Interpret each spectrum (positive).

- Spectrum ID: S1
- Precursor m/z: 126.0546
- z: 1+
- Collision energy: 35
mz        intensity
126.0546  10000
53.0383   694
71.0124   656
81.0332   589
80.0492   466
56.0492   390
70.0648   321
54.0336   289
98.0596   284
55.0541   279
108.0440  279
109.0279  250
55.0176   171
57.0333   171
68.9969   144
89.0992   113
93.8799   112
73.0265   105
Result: Likely formula C6H7NO2 ([M+H]+, ion C6H8NO2+). Eluted at 5.4 min.
Chance of each structure for C6H7NO2 [M+H]+: 2-methyl-4H-1,4-oxazepin-5-one, CC1=CNC(=O)C=CO1, p=0.06 | Cc1occc(=O)c1N (in silico), p=0.04 | Cc1c(N)occc1=O (in silico), p=0.03 | none of these, p=0.87
Fragment ions: m/z 126.0546 precursor | m/z 109.0279 C6H5O2+ | m/z 108.0440 C6H6NO+ | m/z 98.0596 C5H8NO+ | m/z 81.0332 C5H5O+ | m/z 80.0492 C5H6N+ | m/z 71.0124 C3H3O2+ | m/z 70.0648 C4H8N+ | m/z 68.9969 C3HO2+ | m/z 57.0333 C3H5O+ | m/z 56.0492 C3H6N+ | m/z 55.0541 C4H7+ | m/z 55.0176 C3H3O+ | m/z 54.0336 C3H4N+ | m/z 53.0383 C4H5+

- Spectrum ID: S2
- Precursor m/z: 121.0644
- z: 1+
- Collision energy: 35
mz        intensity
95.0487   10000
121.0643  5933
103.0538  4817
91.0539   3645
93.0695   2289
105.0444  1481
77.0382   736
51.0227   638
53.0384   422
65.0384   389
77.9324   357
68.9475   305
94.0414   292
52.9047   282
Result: The ion is C8H9O+. Eluted at 5.3 min.
Fragment ions: m/z 121.0643 precursor | m/z 103.0538 C8H7+ | m/z 95.0487 C6H7O+ | m/z 93.0695 C7H9+ | m/z 91.0539 C7H7+ | m/z 77.0382 C6H5+ | m/z 53.0384 C4H5+ | m/z 51.0227 C4H3+

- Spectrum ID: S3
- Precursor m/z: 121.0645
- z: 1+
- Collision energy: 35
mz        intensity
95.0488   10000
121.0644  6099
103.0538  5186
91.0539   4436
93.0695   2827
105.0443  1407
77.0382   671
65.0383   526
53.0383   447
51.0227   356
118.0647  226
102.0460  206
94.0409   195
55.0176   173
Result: The ion is C8H9O+. Eluted at 5.4 min.
Fragment ions: m/z 121.0644 precursor | m/z 103.0538 C8H7+ | m/z 95.0488 C6H7O+ | m/z 93.0695 C7H9+ | m/z 91.0539 C7H7+ | m/z 77.0382 C6H5+ | m/z 65.0383 C5H5+ | m/z 53.0383 C4H5+

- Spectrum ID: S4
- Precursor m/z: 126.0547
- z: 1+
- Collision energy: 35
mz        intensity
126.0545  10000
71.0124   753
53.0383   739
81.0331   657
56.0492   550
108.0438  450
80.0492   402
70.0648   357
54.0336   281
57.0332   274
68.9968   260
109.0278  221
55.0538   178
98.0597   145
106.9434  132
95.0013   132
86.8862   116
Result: Likely formula C6H7NO2 ([M+H]+, ion C6H8NO2+). Eluted at 5.2 min.
Chance of each structure for C6H7NO2 [M+H]+: 2-methyl-4H-1,4-oxazepin-5-one, CC1=CNC(=O)C=CO1, p=0.06 | Cc1occc(=O)c1N (in silico), p=0.04 | Cc1c(N)occc1=O (in silico), p=0.03 | none of these, p=0.87
Fragment ions: m/z 126.0545 precursor | m/z 109.0278 C6H5O2+ | m/z 108.0438 C6H6NO+ | m/z 98.0597 C5H8NO+ | m/z 81.0331 C5H5O+ | m/z 80.0492 C5H6N+ | m/z 71.0124 C3H3O2+ | m/z 70.0648 C4H8N+ | m/z 68.9968 C3HO2+ | m/z 57.0332 C3H5O+ | m/z 56.0492 C3H6N+ | m/z 55.0538 C4H7+ | m/z 54.0336 C3H4N+ | m/z 53.0383 C4H5+

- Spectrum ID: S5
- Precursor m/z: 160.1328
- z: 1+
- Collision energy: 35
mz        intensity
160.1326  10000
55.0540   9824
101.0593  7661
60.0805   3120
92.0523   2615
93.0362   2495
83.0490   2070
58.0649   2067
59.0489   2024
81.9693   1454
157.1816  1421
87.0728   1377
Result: C8H18NO2, [M]+: 5-Aminovaleric acid betaine or an isomer (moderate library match). C[N+](C)(C)CCCCC(=O)O. Class: Lipids and lipid-like molecules / Fatty Acyls. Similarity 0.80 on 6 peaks. Eluted at 5.4 min.
Fragment ions: m/z 160.1326 precursor | m/z 101.0593 C5H9O2+ | m/z 83.0490 C5H7O+ | m/z 60.0805 C3H10N+ | m/z 59.0489 C3H7O+ | m/z 58.0649 C3H8N+ | m/z 55.0540 C4H7+

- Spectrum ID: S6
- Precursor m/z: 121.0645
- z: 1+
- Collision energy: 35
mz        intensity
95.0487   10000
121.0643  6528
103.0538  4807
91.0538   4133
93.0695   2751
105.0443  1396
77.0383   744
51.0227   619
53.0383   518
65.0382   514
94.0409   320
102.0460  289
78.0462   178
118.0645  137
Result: The ion is C8H9O+. Eluted at 5.5 min.
Fragment ions: m/z 121.0643 precursor | m/z 103.0538 C8H7+ | m/z 95.0487 C6H7O+ | m/z 93.0695 C7H9+ | m/z 91.0538 C7H7+ | m/z 77.0383 C6H5+ | m/z 65.0382 C5H5+ | m/z 53.0383 C4H5+ | m/z 51.0227 C4H3+

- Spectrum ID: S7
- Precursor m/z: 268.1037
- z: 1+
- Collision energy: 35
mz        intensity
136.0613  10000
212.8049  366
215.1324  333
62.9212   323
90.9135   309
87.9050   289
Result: The ion is C10H14N5O4+. Eluted at 5.6 min.
Chance of each structure for C10H13N5O4 [M+H]+: 2-(hydroxymethyl)-5-(2-imino-1H-purin-9-yl)oxolane-3,4-diol, N=c1nc2c(c[nH]1)ncn2C1OC(CO)C(O)C1O, p=0.18 | Adenosine, Nc1ncnc2c1ncn2C1OC(CO)C(O)C1O, p=0.08 | 2-(6-aminopurin-9-yl)oxane-3,4,5-triol, Nc1ncnc2c1ncn2C1OCC(O)C(O)C1O, p=0.04 | none of these, p=0.70
Fragment ions: m/z 136.0613 C5H6N5+

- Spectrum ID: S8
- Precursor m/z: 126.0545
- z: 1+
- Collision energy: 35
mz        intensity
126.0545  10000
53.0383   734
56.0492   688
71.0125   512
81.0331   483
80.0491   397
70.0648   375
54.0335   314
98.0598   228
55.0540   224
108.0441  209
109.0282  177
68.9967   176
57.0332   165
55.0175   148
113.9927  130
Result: Likely formula C6H7NO2 ([M+H]+, ion C6H8NO2+). Eluted at 5.5 min.
Chance of each structure for C6H7NO2 [M+H]+: 2-methyl-4H-1,4-oxazepin-5-one, CC1=CNC(=O)C=CO1, p=0.06 | Cc1occc(=O)c1N (in silico), p=0.04 | Cc1c(N)occc1=O (in silico), p=0.03 | none of these, p=0.87
Fragment ions: m/z 126.0545 precursor | m/z 109.0282 C6H5O2+ | m/z 108.0441 C6H6NO+ | m/z 98.0598 C5H8NO+ | m/z 81.0331 C5H5O+ | m/z 80.0491 C5H6N+ | m/z 71.0125 C3H3O2+ | m/z 70.0648 C4H8N+ | m/z 68.9967 C3HO2+ | m/z 57.0332 C3H5O+ | m/z 56.0492 C3H6N+ | m/z 55.0540 C4H7+ | m/z 55.0175 C3H3O+ | m/z 54.0335 C3H4N+ | m/z 53.0383 C4H5+

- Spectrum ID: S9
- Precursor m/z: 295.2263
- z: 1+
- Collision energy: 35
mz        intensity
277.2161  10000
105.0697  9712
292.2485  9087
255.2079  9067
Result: The ion is C18H31O3+. Eluted at 5.4 min.
Chance of each structure for C18H30O3 [M+H]+: OPC-8, CCC=CCC1C(=O)CCC1CCCCCCCC(=O)O, p=0.30 | none of these, p=0.70
Fragment ions: m/z 277.2161 C18H29O2+ | m/z 105.0697 C8H9+

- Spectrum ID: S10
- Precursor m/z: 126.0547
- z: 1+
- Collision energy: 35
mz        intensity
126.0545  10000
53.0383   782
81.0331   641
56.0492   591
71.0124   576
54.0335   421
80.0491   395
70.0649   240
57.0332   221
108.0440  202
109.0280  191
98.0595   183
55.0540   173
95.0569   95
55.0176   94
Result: Likely formula C6H7NO2 ([M+H]+, ion C6H8NO2+). Eluted at 5.3 min.
Chance of each structure for C6H7NO2 [M+H]+: 2-methyl-4H-1,4-oxazepin-5-one, CC1=CNC(=O)C=CO1, p=0.06 | Cc1occc(=O)c1N (in silico), p=0.04 | Cc1c(N)occc1=O (in silico), p=0.03 | none of these, p=0.87
Fragment ions: m/z 126.0545 precursor | m/z 109.0280 C6H5O2+ | m/z 108.0440 C6H6NO+ | m/z 98.0595 C5H8NO+ | m/z 81.0331 C5H5O+ | m/z 80.0491 C5H6N+ | m/z 71.0124 C3H3O2+ | m/z 70.0649 C4H8N+ | m/z 57.0332 C3H5O+ | m/z 56.0492 C3H6N+ | m/z 55.0540 C4H7+ | m/z 55.0176 C3H3O+ | m/z 54.0335 C3H4N+ | m/z 53.0383 C4H5+

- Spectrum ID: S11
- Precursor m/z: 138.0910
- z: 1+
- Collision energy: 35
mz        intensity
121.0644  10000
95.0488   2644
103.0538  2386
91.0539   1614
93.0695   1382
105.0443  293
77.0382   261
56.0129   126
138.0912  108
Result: The ion is C8H12NO+. Class: Benzene and substituted derivatives. Eluted at 5.4 min.
Fragment ions: m/z 138.0912 precursor | m/z 121.0644 C8H9O+ | m/z 103.0538 C8H7+ | m/z 95.0488 C6H7O+ | m/z 93.0695 C7H9+ | m/z 91.0539 C7H7+

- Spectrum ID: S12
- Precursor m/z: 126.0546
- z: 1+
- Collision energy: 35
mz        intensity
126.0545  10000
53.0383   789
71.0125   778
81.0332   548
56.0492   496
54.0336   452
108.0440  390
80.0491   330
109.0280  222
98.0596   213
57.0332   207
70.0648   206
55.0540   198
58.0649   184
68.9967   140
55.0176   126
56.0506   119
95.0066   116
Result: Likely formula C6H7NO2 ([M+H]+, ion C6H8NO2+). Eluted at 5.5 min.
Chance of each structure for C6H7NO2 [M+H]+: 2-methyl-4H-1,4-oxazepin-5-one, CC1=CNC(=O)C=CO1, p=0.06 | Cc1occc(=O)c1N (in silico), p=0.04 | Cc1c(N)occc1=O (in silico), p=0.03 | none of these, p=0.87
Fragment ions: m/z 126.0545 precursor | m/z 109.0280 C6H5O2+ | m/z 108.0440 C6H6NO+ | m/z 98.0596 C5H8NO+ | m/z 81.0332 C5H5O+ | m/z 80.0491 C5H6N+ | m/z 71.0125 C3H3O2+ | m/z 70.0648 C4H8N+ | m/z 68.9967 C3HO2+ | m/z 57.0332 C3H5O+ | m/z 56.0492 C3H6N+ | m/z 55.0540 C4H7+ | m/z 55.0176 C3H3O+ | m/z 54.0336 C3H4N+ | m/z 53.0383 C4H5+

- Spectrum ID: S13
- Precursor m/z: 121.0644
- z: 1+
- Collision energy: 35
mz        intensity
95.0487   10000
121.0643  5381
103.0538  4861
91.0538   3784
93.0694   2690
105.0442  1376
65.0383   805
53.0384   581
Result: The ion is C8H9O+. Eluted at 5.5 min.
Fragment ions: m/z 121.0643 precursor | m/z 103.0538 C8H7+ | m/z 95.0487 C6H7O+ | m/z 93.0694 C7H9+ | m/z 91.0538 C7H7+ | m/z 65.0383 C5H5+ | m/z 53.0384 C4H5+

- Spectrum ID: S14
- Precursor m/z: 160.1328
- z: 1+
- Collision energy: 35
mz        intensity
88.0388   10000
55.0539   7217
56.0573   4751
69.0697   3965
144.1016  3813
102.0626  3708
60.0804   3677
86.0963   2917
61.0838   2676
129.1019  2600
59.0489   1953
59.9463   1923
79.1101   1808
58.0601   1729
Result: The ion is C8H18NO2+. Eluted at 5.3 min.
Fragment ions: m/z 144.1016 C7H14NO2+ | m/z 88.0388 C3H6NO2+ | m/z 86.0963 C5H12N+ | m/z 69.0697 C5H9+ | m/z 60.0804 C3H10N+ | m/z 59.0489 C3H7O+ | m/z 55.0539 C4H7+

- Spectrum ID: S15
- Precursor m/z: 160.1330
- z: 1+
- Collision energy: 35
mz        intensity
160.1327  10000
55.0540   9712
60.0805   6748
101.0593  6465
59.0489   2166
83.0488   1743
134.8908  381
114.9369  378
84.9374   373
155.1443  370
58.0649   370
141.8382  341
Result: The ion is C8H18NO2+. Eluted at 5.4 min.
Fragment ions: m/z 160.1327 precursor | m/z 101.0593 C5H9O2+ | m/z 83.0488 C5H7O+ | m/z 60.0805 C3H10N+ | m/z 59.0489 C3H7O+ | m/z 55.0540 C4H7+

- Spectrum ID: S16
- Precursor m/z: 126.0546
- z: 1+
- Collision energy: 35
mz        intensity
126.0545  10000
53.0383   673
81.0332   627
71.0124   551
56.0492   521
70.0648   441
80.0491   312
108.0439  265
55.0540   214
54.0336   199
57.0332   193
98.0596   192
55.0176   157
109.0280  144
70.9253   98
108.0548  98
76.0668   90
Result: Likely formula C6H7NO2 ([M+H]+, ion C6H8NO2+). Eluted at 5.3 min.
Chance of each structure for C6H7NO2 [M+H]+: 2-methyl-4H-1,4-oxazepin-5-one, CC1=CNC(=O)C=CO1, p=0.06 | Cc1occc(=O)c1N (in silico), p=0.04 | Cc1c(N)occc1=O (in silico), p=0.03 | none of these, p=0.87
Fragment ions: m/z 126.0545 precursor | m/z 109.0280 C6H5O2+ | m/z 108.0439 C6H6NO+ | m/z 98.0596 C5H8NO+ | m/z 81.0332 C5H5O+ | m/z 80.0491 C5H6N+ | m/z 71.0124 C3H3O2+ | m/z 70.0648 C4H8N+ | m/z 57.0332 C3H5O+ | m/z 56.0492 C3H6N+ | m/z 55.0540 C4H7+ | m/z 55.0176 C3H3O+ | m/z 54.0336 C3H4N+ | m/z 53.0383 C4H5+

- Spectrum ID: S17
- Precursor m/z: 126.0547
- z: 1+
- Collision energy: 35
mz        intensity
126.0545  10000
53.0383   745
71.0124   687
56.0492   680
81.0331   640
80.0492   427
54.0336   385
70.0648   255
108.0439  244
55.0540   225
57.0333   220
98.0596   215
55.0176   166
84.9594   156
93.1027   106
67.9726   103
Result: Likely formula C6H7NO2 ([M+H]+, ion C6H8NO2+). Eluted at 5.4 min.
Chance of each structure for C6H7NO2 [M+H]+: 2-methyl-4H-1,4-oxazepin-5-one, CC1=CNC(=O)C=CO1, p=0.06 | Cc1occc(=O)c1N (in silico), p=0.04 | Cc1c(N)occc1=O (in silico), p=0.03 | none of these, p=0.87
Fragment ions: m/z 126.0545 precursor | m/z 108.0439 C6H6NO+ | m/z 98.0596 C5H8NO+ | m/z 81.0331 C5H5O+ | m/z 80.0492 C5H6N+ | m/z 71.0124 C3H3O2+ | m/z 70.0648 C4H8N+ | m/z 57.0333 C3H5O+ | m/z 56.0492 C3H6N+ | m/z 55.0540 C4H7+ | m/z 55.0176 C3H3O+ | m/z 54.0336 C3H4N+ | m/z 53.0383 C4H5+

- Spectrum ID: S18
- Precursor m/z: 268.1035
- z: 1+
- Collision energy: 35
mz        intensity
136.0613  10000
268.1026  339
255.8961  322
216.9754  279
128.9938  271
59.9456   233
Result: The ion is C10H14N5O4+. Eluted at 5.4 min.
Chance of each structure for C10H13N5O4 [M+H]+: 2-(hydroxymethyl)-5-(2-imino-1H-purin-9-yl)oxolane-3,4-diol, N=c1nc2c(c[nH]1)ncn2C1OC(CO)C(O)C1O, p=0.14 | Adenosine, Nc1ncnc2c1ncn2C1OC(CO)C(O)C1O, p=0.09 | Nc1nncc2c1ncn2C1OC(CO)C(O)C1O, p=0.05 | 2-(6-aminopurin-9-yl)-5-methoxyoxolane-3,4-diol, COC1OC(n2cnc3c(N)ncnc32)C(O)C1O, p=0.04 | 2-(hydroxymethyl)-5-(6-imino-7H-purin-1-yl)oxolane-3,4-diol, N=c1c2[nH]cnc2ncn1C1OC(CO)C(O)C1O, p=0.03 | none of these, p=0.65
Fragment ions: m/z 268.1026 precursor | m/z 136.0613 C5H6N5+

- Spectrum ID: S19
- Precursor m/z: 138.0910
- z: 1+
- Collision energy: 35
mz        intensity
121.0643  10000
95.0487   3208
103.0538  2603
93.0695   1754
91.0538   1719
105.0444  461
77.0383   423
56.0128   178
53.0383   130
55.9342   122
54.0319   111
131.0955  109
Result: The ion is C8H12NO+. Class: Benzene and substituted derivatives. Eluted at 5.5 min.
Fragment ions: m/z 121.0643 C8H9O+ | m/z 103.0538 C8H7+ | m/z 95.0487 C6H7O+ | m/z 93.0695 C7H9+ | m/z 91.0538 C7H7+ | m/z 77.0383 C6H5+

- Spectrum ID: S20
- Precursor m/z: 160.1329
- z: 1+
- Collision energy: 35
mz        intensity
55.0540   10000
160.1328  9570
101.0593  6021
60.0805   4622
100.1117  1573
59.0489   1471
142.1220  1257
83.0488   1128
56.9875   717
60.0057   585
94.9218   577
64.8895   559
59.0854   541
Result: The ion is C8H18NO2+. Eluted at 5.2 min.
Fragment ions: m/z 160.1328 precursor | m/z 142.1220 C8H16NO+ | m/z 101.0593 C5H9O2+ | m/z 100.1117 C6H14N+ | m/z 83.0488 C5H7O+ | m/z 60.0805 C3H10N+ | m/z 59.0854 C4H11+ | m/z 59.0489 C3H7O+ | m/z 55.0540 C4H7+

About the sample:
Sample origin: Homo sapiens
Instrument: Obitrap ID-X Tribrid
Time: 872 days post-mortem
Clinical group: deceased body donor
Decomposition stage: Skeletonised
Material: tibial bone
Method: HILIC, positive ESI, metabolomics
Project: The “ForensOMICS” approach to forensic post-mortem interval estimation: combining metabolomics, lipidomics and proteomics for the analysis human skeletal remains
